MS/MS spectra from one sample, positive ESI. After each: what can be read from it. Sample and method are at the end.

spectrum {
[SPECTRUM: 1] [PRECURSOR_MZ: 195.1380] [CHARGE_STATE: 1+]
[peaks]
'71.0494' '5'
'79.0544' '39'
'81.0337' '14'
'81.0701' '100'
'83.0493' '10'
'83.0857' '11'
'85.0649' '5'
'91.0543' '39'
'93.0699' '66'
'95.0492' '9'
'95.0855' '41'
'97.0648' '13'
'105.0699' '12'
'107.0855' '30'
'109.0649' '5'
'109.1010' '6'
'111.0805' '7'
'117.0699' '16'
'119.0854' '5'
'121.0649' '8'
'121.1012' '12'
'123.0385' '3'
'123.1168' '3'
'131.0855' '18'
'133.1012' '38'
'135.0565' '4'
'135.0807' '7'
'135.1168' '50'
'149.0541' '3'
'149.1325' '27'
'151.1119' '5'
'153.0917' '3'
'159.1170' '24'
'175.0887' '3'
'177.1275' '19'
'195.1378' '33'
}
The ion is C12H19O2+. (p = 1.00). It comes off at 9.7 min.

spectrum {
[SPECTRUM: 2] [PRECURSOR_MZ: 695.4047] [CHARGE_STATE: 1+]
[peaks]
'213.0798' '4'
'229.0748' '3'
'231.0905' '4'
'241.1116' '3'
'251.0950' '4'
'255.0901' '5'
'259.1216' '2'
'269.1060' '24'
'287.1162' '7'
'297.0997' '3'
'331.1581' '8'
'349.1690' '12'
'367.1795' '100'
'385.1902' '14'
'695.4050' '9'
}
Not annotated. It comes off at 9.7 min.

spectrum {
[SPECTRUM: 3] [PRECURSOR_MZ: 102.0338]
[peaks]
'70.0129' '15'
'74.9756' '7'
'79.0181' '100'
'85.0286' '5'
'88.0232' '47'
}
Unassigned. It comes off at 9.7 min.

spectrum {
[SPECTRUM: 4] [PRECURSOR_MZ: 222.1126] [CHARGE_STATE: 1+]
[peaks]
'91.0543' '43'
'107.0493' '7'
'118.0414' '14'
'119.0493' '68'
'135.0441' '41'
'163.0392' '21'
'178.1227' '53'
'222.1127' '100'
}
The ion is C12H16NO3+. (p = 1.00). It comes off at 9.8 min.

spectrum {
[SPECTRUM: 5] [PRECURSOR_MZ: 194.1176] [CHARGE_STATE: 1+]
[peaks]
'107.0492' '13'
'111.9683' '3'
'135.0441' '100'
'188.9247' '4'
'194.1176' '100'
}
The ion is C11H16NO2+. (p = 0.99). It comes off at 9.8 min.

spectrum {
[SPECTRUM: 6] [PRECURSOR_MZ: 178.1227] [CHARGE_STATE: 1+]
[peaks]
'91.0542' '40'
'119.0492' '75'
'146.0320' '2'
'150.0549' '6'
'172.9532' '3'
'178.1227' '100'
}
The ion is C11H16NO+. (p = 1.00). It comes off at 9.8 min.
Structure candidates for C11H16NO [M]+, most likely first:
  [(E)-2-(4-hydroxyphenyl)ethenyl]-trimethylazanium, C[N+](C)(C)C=Cc1ccc(O)cc1 (12%)
  trimethyl(phenacyl)azanium, C[N+](C)(C)CC(=O)c1ccccc1 (10%)
  trimethyl-(4-methylbenzoyl)azanium, Cc1ccc(C(=O)[N+](C)(C)C)cc1 (6%)
  (2-formylphenyl)methyl-trimethylazanium, C[N+](C)(C)Cc1ccccc1C=O (5%)
  none of these (67%)

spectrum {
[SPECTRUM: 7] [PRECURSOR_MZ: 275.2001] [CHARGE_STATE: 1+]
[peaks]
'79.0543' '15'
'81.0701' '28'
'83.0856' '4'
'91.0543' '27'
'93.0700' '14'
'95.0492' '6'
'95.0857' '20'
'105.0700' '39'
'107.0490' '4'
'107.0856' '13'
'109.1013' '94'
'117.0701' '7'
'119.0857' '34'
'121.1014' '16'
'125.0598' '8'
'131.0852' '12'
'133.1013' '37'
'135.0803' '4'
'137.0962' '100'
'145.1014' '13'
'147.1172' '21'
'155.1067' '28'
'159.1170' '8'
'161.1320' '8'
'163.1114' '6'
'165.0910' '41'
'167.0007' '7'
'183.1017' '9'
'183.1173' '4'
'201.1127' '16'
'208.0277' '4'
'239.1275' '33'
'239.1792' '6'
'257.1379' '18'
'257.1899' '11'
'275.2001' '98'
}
The ion is C18H27O2+. (p = 1.00). It comes off at 9.9 min.

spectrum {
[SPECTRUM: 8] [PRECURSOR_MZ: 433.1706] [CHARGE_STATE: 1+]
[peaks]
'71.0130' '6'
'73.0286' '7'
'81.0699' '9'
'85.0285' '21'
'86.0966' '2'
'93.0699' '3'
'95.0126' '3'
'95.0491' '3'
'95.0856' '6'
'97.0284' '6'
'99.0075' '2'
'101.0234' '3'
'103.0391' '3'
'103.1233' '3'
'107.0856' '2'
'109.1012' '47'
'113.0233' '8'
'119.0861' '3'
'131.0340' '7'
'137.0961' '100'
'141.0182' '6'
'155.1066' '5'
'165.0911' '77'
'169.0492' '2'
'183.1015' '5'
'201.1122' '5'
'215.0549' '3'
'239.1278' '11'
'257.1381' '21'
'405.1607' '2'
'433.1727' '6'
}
Ion formula probably C19H29O11+. (p = 0.56). It comes off at 9.9 min.

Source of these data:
Source: Solanum lycopersicum
MS platform: Q Exactive
Study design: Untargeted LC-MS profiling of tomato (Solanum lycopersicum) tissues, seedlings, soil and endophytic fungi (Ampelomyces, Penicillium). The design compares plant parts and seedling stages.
Run details: time: 3 days post planting; method: Scherzo column, positive ESI, Q Exactive; extract: methanol-water (1:1); material: Seedling
Title: Tomato Endophyte Positive Mode
Repository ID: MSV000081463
